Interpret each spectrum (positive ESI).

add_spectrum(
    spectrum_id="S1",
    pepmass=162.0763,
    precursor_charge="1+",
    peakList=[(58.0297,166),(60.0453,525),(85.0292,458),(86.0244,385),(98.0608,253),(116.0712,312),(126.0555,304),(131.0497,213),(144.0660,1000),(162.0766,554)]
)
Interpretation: Composition C6H12NO4+; not identified further. Estimated probability 1.00. Eluted at 745 s.
Assigned peaks: m/z 58.0297 C2H4NO+; m/z 60.0453 C2H6NO+; m/z 85.0292 C4H5O2+ (C2H7NO2 lost); m/z 86.0244 C3H4NO2+ (C3H8O2 lost); m/z 98.0608 C5H8NO+ (CH2O2 + H2O lost); m/z 116.0712 C5H10NO2+ (CH2O2 lost); m/z 126.0555 C6H8NO2+ (2 H2O lost); m/z 144.0660 C6H10NO3+ (H2O lost); m/z 162.0766 C6H12NO4+ precursor
Chance of each structure: 2-amino-3,4,5,6-tetrahydroxyhexanal, NC(C=O)C(O)C(O)C(O)CO as [M+H-H2O]+: 0.11; Glucosamine, NC1C(O)OC(CO)C(O)C1O as [M+H-H2O]+: 0.05; 3-amino-2,3-dideoxy-scyllo-inosose, NC1CC(=O)C(O)C(O)C1O as [M+H]+: 0.03; something else: 0.81

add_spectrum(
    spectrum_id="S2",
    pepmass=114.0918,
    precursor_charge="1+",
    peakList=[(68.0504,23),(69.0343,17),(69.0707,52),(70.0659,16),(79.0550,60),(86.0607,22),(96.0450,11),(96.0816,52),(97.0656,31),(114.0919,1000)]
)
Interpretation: Composition C6H12NO+; not identified further. Estimated probability 1.00. Eluted at 700 s.
Assigned peaks: m/z 68.0504 C4H6N+ (C2H6O lost); m/z 69.0343 C4H5O+ (C2H7N lost); m/z 69.0707 C5H9+ (CH3NO lost); m/z 70.0659 C4H8N+ (C2H4O lost); m/z 79.0550 C6H7+ (H2O + NH3 lost); m/z 86.0607 C4H8NO+ (C2H4 lost); m/z 96.0816 C6H10N+ (H2O lost); m/z 97.0656 C6H9O+ (NH3 lost); m/z 114.0919 C6H12NO+ precursor

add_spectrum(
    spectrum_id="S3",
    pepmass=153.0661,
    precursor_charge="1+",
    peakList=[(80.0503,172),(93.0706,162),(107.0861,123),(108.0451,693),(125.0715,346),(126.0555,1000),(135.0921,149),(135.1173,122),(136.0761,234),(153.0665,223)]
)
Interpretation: Composition C7H9N2O2+; not identified further. Estimated probability 0.99. Eluted at 705 s.
Assigned peaks: m/z 80.0503 C5H6N+ (C2H3NO2 lost); m/z 108.0451 C6H6NO+ (CH3NO lost); m/z 125.0715 C6H9N2O+ (CO lost); m/z 126.0555 C6H8NO2+ (HCN lost); m/z 153.0665 C7H9N2O2+ precursor

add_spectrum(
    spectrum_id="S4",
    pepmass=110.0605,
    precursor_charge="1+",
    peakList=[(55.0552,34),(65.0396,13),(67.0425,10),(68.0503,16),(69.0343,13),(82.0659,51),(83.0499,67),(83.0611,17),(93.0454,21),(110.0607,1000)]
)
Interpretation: Composition C6H8NO+; not identified further. Estimated probability 0.95. Eluted at 696 s.
Assigned peaks: m/z 55.0552 C4H7+ (C2HNO lost); m/z 65.0396 C5H5+ (CH3NO lost); m/z 68.0503 C4H6N+ (C2H2O lost); m/z 69.0343 C4H5O+ (C2H3N lost); m/z 82.0659 C5H8N+ (CO lost); m/z 83.0499 C5H7O+ (HCN lost); m/z 110.0607 C6H8NO+ precursor

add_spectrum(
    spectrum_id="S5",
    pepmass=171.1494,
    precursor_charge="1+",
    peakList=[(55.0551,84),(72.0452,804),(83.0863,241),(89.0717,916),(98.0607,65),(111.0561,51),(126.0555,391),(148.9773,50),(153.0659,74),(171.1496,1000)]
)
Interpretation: C9H19N2O+; most likely C9H18N2O as [M+H]+. No structure assigned. Estimated probability 0.95. Eluted at 716 s.
Assigned peaks: m/z 55.0551 C4H7+; m/z 72.0452 C3H6NO+ (C6H13N lost); m/z 83.0863 C6H11+ (C3H8N2O lost); m/z 89.0717 C3H9N2O+ (C6H10 lost); m/z 98.0607 C5H8NO+ (C4H11N lost); m/z 171.1496 C9H19N2O+ precursor
Chance of each structure for C9H18N2O [M+H]+: 3-Cyclohexyl-1,1-dimethylurea, CN(C)C(=O)NC1CCCCC1: 0.20; something else: 0.80

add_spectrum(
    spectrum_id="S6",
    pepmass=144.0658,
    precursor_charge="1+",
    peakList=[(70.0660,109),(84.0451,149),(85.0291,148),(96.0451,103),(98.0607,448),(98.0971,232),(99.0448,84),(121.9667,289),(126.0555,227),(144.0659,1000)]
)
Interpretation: Composition C6H10NO3+; not identified further. Estimated probability 1.00. Eluted at 715 s.
Assigned peaks: m/z 70.0660 C4H8N+ (C2H2O3 lost); m/z 84.0451 C4H6NO+ (C2H4O2 lost); m/z 85.0291 C4H5O2+ (C2H5NO lost); m/z 96.0451 C5H6NO+ (CH4O2 lost); m/z 98.0607 C5H8NO+ (CH2O2 lost); m/z 99.0448 C5H7O2+ (CH3NO lost); m/z 126.0555 C6H8NO2+ (H2O lost); m/z 144.0659 C6H10NO3+ precursor

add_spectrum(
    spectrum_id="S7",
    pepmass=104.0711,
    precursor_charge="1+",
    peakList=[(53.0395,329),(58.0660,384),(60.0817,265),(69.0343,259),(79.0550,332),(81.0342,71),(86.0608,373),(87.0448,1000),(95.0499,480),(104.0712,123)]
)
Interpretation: C4H10NO2+; most likely C4H9NO2 as [M+H]+. No structure assigned. Estimated probability 0.99. Eluted at 717 s.
Assigned peaks: m/z 58.0660 C3H8N+ (CH2O2 lost); m/z 60.0817 C3H10N+ (CO2 lost); m/z 69.0343 C4H5O+ (H2O + NH3 lost); m/z 86.0608 C4H8NO+ (H2O lost); m/z 87.0448 C4H7O2+ (NH3 lost); m/z 104.0712 C4H10NO2+ precursor
Chance of each structure for C4H9NO2 [M+H]+: gamma-Aminobutyric acid, NCCCC(=O)O: 0.16; something else: 0.84

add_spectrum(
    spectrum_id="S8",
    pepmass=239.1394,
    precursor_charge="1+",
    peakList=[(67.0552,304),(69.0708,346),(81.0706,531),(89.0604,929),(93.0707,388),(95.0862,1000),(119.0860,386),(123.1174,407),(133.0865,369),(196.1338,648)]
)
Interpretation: C12H19N2O3+; most likely C12H18N2O3 as [M+H]+. No structure assigned. Estimated probability 0.92. Eluted at 727 s.
Assigned peaks: m/z 67.0552 C5H7+; m/z 69.0708 C5H9+; m/z 81.0706 C6H9+; m/z 93.0707 C7H9+; m/z 95.0862 C7H11+; m/z 119.0860 C9H11+; m/z 123.1174 C9H15+; m/z 196.1338 C11H18NO2+ (HNCO lost)
Chance of each structure for C12H18N2O3 [M+H]+: Secobarbital, C=CCC1(C(C)CCC)C(O)=NC(=O)N=C1O: 0.14; something else: 0.86

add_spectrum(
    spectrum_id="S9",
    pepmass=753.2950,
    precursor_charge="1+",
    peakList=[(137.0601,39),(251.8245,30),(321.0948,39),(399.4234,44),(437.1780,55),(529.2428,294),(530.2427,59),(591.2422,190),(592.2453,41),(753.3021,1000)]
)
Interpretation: Unknown. Eluted at 704 s.

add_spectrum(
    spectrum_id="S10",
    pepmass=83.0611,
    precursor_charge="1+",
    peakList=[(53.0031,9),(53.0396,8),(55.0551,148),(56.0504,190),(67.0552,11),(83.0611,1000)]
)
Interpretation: No annotation. Eluted at 703 s.

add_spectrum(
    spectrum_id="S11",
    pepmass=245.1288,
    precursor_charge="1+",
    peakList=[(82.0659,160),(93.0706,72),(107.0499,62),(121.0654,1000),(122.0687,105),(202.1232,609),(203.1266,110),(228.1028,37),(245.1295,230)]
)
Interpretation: Composition C14H17N2O2+; not identified further. Estimated probability 0.98. Eluted at 707 s.
Assigned peaks: m/z 82.0659 C5H8N+; m/z 93.0706 C7H9+; m/z 107.0499 C7H7O+; m/z 121.0654 C8H9O+; m/z 202.1232 C13H16NO+ (HNCO lost); m/z 245.1295 C14H17N2O2+ precursor
Chance of each structure for C14H16N2O2 [M+H]+: N-[2-(4-hydroxyphenyl)ethyl]-1-methylpyrrole-2-carboxamide, Cn1cccc1C(=O)NCCc1ccc(O)cc1: 0.05; 1-[2-(4-hydroxyphenyl)ethyl]-4H-pyridine-3-carboxamide, NC(=O)C1=CN(CCc2ccc(O)cc2)C=CC1: 0.05; something else: 0.90

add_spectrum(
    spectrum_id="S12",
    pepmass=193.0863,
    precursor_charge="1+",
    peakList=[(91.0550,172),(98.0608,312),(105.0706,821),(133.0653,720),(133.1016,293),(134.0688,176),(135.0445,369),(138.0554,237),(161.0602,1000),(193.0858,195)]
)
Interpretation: Composition C11H13O3+; not identified further. Estimated probability 1.00. Eluted at 739 s.
Assigned peaks: m/z 91.0550 C7H7+; m/z 105.0706 C8H9+ (C3H4O3 lost); m/z 133.0653 C9H9O+ (C2H4O2 lost); m/z 135.0445 C8H7O2+ (C3H6O lost); m/z 161.0602 C10H9O2+ (CH4O lost); m/z 193.0858 C11H13O3+ precursor

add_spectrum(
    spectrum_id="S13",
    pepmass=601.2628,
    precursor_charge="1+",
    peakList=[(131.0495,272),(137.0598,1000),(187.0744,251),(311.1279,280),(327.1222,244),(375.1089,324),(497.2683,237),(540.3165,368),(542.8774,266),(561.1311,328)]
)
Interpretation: No annotation. Eluted at 709 s.

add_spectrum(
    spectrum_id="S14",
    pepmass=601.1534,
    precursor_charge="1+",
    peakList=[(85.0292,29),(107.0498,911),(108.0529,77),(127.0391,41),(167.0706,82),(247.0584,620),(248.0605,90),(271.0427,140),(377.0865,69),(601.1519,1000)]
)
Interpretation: Not annotated. Eluted at 743 s.

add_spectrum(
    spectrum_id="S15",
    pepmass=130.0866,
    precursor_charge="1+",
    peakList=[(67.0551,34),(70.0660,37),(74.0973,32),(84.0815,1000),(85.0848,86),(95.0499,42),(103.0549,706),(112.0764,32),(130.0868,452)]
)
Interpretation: C6H12NO2+; most likely C6H11NO2 as [M+H]+. No structure assigned. Estimated probability 0.91. Eluted at 703 s.
Assigned peaks: m/z 84.0815 C5H10N+ (CH2O2 lost); m/z 95.0499 C6H7O+ (H2O + NH3 lost); m/z 130.0868 C6H12NO2+ precursor

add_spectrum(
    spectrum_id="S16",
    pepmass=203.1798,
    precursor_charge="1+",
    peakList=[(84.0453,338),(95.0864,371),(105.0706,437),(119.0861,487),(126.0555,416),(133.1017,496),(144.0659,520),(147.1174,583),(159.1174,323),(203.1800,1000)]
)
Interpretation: Composition C15H23+; not identified further. Estimated probability 1.00. Eluted at 701 s.
Assigned peaks: m/z 95.0864 C7H11+; m/z 105.0706 C8H9+ (C7H14 lost); m/z 119.0861 C9H11+ (C6H12 lost); m/z 133.1017 C10H13+ (C5H10 lost); m/z 147.1174 C11H15+ (C4H8 lost); m/z 159.1174 C12H15+ (C3H8 lost); m/z 203.1800 C15H23+ precursor
Chance of each structure for C15H24O [M+H-H2O]+: b-Caryophyllene oxide, C=C1CCC2OC2(C)CCC2C1CC2(C)C: 0.09; C=C1CCC(C(C)C)=CC2C1CCC2(C)O: 0.03; something else: 0.88

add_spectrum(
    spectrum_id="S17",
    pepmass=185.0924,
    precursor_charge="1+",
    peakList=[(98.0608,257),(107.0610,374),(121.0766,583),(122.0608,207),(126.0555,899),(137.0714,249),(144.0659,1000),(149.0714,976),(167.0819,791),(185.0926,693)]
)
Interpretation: Composition C8H13N2O3+; not identified further. Estimated probability 0.99. Eluted at 726 s.
Assigned peaks: m/z 98.0608 C5H8NO+ (C3H5NO2 lost); m/z 107.0610 C6H7N2+ (C2H6O3 lost); m/z 121.0766 C7H9N2+ (CH2O2 + H2O lost); m/z 122.0608 C7H8NO+ (CH5NO2 lost); m/z 126.0555 C6H8NO2+ (C2H5NO lost); m/z 137.0714 C7H9N2O+ (CH4O2 lost); m/z 144.0659 C6H10NO3+ (C2H3N lost); m/z 149.0714 C8H9N2O+ (2 H2O lost); m/z 167.0819 C8H11N2O2+ (H2O lost); m/z 185.0926 C8H13N2O3+ precursor

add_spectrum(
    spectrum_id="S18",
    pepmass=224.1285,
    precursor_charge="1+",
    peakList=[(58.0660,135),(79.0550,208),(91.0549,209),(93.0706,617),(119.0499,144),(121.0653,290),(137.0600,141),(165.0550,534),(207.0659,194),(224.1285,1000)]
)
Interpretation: Composition C12H18NO3+; not identified further. Estimated probability 0.93. Eluted at 712 s.
Assigned peaks: m/z 58.0660 C3H8N+; m/z 79.0550 C6H7+; m/z 91.0549 C7H7+; m/z 93.0706 C7H9+; m/z 119.0499 C8H7O+; m/z 121.0653 C8H9O+; m/z 137.0600 C8H9O2+ (C4H9NO lost); m/z 165.0550 C9H9O3+ (C3H9N lost); m/z 224.1285 C12H18NO3+ precursor

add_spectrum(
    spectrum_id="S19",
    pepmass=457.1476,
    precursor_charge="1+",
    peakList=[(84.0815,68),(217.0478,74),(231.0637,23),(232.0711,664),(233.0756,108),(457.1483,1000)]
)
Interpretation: Unassigned. Eluted at 714 s.

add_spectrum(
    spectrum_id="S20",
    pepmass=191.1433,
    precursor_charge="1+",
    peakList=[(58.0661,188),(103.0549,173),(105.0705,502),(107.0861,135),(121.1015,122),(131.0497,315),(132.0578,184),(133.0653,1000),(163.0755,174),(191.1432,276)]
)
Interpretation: Composition C13H19O+; not identified further. Estimated probability 1.00. Eluted at 698 s.
Assigned peaks: m/z 103.0549 C8H7+ (C5H12O lost); m/z 105.0705 C8H9+ (C5H10O lost); m/z 107.0861 C8H11+ (C5H8O lost); m/z 121.1015 C9H13+ (C4H6O lost); m/z 133.0653 C9H9O+ (C4H10 lost); m/z 191.1432 C13H19O+ precursor

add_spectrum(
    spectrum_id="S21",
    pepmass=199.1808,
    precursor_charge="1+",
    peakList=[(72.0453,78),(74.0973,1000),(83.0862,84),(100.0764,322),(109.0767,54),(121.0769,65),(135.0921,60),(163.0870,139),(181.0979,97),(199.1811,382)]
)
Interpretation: C11H23N2O+; most likely C11H22N2O as [M+H]+. No structure assigned. Likely class: Organic carbonic acids and derivatives. Estimated probability 0.97. Eluted at 709 s.
Assigned peaks: m/z 72.0453 C3H6NO+; m/z 74.0973 C4H12N+; m/z 83.0862 C6H11+; m/z 100.0764 C5H10NO+ (C6H13N lost); m/z 109.0767 C6H9N2+ (C5H14O lost); m/z 199.1811 C11H23N2O+ precursor
Chance of each structure for C11H22N2O [M+H]+: 3-cyclohexyl-1,1-diethylurea, CCN(CC)C(=O)NC1CCCCC1: 0.17; 3-(cyclopentylmethyl)-1,1-diethylurea, CCN(CC)C(=O)NCC1CCCC1: 0.05; something else: 0.78

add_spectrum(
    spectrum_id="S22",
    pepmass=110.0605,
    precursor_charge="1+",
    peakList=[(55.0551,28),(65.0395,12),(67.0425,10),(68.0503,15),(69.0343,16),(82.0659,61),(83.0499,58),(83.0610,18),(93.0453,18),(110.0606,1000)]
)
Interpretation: Composition C6H8NO+; not identified further. Estimated probability 0.95. Eluted at 742 s.
Assigned peaks: m/z 55.0551 C4H7+ (C2HNO lost); m/z 65.0395 C5H5+ (CH3NO lost); m/z 68.0503 C4H6N+ (C2H2O lost); m/z 69.0343 C4H5O+ (C2H3N lost); m/z 82.0659 C5H8N+ (CO lost); m/z 83.0499 C5H7O+ (HCN lost); m/z 110.0606 C6H8NO+ precursor

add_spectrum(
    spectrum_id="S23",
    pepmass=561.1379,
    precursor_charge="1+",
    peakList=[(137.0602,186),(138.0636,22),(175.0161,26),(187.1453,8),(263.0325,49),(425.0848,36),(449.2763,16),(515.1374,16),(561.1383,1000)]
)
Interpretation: Unknown. Eluted at 710 s.

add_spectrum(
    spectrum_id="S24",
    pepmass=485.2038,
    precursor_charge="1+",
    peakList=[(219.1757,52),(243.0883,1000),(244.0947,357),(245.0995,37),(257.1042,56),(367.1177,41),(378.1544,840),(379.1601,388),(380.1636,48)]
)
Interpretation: Unknown. Eluted at 732 s.

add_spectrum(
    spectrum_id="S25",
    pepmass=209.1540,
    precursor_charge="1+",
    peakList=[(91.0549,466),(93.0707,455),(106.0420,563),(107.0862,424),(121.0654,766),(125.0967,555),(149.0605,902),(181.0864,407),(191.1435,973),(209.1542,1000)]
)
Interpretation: C13H21O2+; most likely C13H20O2 as [M+H]+. No structure assigned. Estimated probability 0.96. Eluted at 730 s.
Assigned peaks: m/z 91.0549 C7H7+; m/z 93.0707 C7H9+; m/z 106.0420 C7H6O+•; m/z 107.0862 C8H11+; m/z 121.0654 C8H9O+ (C5H12O lost); m/z 125.0967 C8H13O+ (C5H8O lost); m/z 191.1435 C13H19O+ (H2O lost); m/z 209.1542 C13H21O2+ precursor
Chance of each structure for C13H20O2 [M+H]+: CC(=O)C=CC12OC1(C)CCCC2(C)C: 0.16; hydroxy-beta-ionone, CC(=O)C=CC1=C(C)CC(O)CC1(C)C: 0.05; something else: 0.79

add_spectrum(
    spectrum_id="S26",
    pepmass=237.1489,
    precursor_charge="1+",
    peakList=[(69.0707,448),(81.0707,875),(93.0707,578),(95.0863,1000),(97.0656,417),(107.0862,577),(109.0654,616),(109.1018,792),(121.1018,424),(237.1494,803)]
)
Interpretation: Composition C14H21O3+; not identified further. Estimated probability 1.00. Eluted at 723 s.
Assigned peaks: m/z 69.0707 C5H9+; m/z 81.0707 C6H9+; m/z 93.0707 C7H9+; m/z 95.0863 C7H11+; m/z 97.0656 C6H9O+; m/z 107.0862 C8H11+; m/z 109.0654 C7H9O+; m/z 109.1018 C8H13+; m/z 121.1018 C9H13+; m/z 237.1494 C14H21O3+ precursor

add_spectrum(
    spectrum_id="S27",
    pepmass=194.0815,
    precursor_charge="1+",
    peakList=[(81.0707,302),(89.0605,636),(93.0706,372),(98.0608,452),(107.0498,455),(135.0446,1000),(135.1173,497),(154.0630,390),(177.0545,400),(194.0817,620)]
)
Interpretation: Composition C10H12NO3+; not identified further. Estimated probability 0.98. Eluted at 729 s.
Assigned peaks: m/z 81.0707 C6H9+; m/z 89.0605 C4H9O2+; m/z 93.0706 C7H9+; m/z 98.0608 C5H8NO+ (C5H4O2 lost); m/z 107.0498 C7H7O+ (C3H5NO2 lost); m/z 135.0446 C8H7O2+ (C2H5NO lost); m/z 154.0630 C8H10O3+•; m/z 177.0545 C10H9O3+ (NH3 lost); m/z 194.0817 C10H12NO3+ precursor

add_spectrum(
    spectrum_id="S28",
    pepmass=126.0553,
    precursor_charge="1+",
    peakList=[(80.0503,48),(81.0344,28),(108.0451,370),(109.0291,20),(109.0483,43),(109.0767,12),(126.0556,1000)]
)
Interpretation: C6H8NO2+; most likely C6H7NO2 as [M+H]+. No structure assigned. Estimated probability 0.99. Eluted at 700 s.
Assigned peaks: m/z 80.0503 C5H6N+ (CH2O2 lost); m/z 81.0344 C5H5O+ (CH3NO lost); m/z 108.0451 C6H6NO+ (H2O lost); m/z 109.0291 C6H5O2+ (NH3 lost); m/z 126.0556 C6H8NO2+ precursor
Chance of each structure for C6H7NO2 [M+H]+: 4-iminocyclohexa-1,5-diene-1,3-diol, N=C1C=CC(O)=CC1O: 0.12; 4-Aminocatechol, Nc1ccc(O)c(O)c1: 0.11; 2-aminobenzene-1,3-diol, Nc1c(O)cccc1O: 0.07; 3-aminobenzene-1,2-diol, Nc1cccc(O)c1O: 0.05; aminohydroquinone, Nc1cc(O)ccc1O: 0.04; something else: 0.61

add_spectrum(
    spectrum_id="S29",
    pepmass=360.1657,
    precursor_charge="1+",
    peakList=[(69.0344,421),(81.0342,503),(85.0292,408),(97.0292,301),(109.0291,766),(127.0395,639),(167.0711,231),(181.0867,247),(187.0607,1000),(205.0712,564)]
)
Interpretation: Composition C16H26NO8+; not identified further. Estimated probability 1.00. Eluted at 723 s.
Assigned peaks: m/z 69.0344 C4H5O+; m/z 81.0342 C5H5O+; m/z 85.0292 C4H5O2+; m/z 97.0292 C5H5O2+; m/z 109.0291 C6H5O2+; m/z 127.0395 C6H7O3+; m/z 167.0711 C9H11O3+; m/z 181.0867 C10H13O3+; m/z 187.0607 C8H11O5+; m/z 205.0712 C8H13O6+

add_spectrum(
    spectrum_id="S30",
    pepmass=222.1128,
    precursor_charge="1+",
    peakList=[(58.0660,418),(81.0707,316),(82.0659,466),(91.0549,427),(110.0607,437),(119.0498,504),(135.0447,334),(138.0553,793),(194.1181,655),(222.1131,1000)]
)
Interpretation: Composition C12H16NO3+; not identified further. Estimated probability 0.94. Eluted at 743 s.
Assigned peaks: m/z 58.0660 C3H8N+; m/z 81.0707 C6H9+; m/z 82.0659 C5H8N+; m/z 91.0549 C7H7+; m/z 110.0607 C6H8NO+; m/z 119.0498 C8H7O+; m/z 135.0447 C8H7O2+ (C4H9NO lost); m/z 138.0553 C7H8NO2+ (C5H8O lost); m/z 194.1181 C11H16NO2+ (CO lost); m/z 222.1131 C12H16NO3+ precursor

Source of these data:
Source: Cyrtopodium glutiniferum
Acquired on: Q Exactive Plus
Preparation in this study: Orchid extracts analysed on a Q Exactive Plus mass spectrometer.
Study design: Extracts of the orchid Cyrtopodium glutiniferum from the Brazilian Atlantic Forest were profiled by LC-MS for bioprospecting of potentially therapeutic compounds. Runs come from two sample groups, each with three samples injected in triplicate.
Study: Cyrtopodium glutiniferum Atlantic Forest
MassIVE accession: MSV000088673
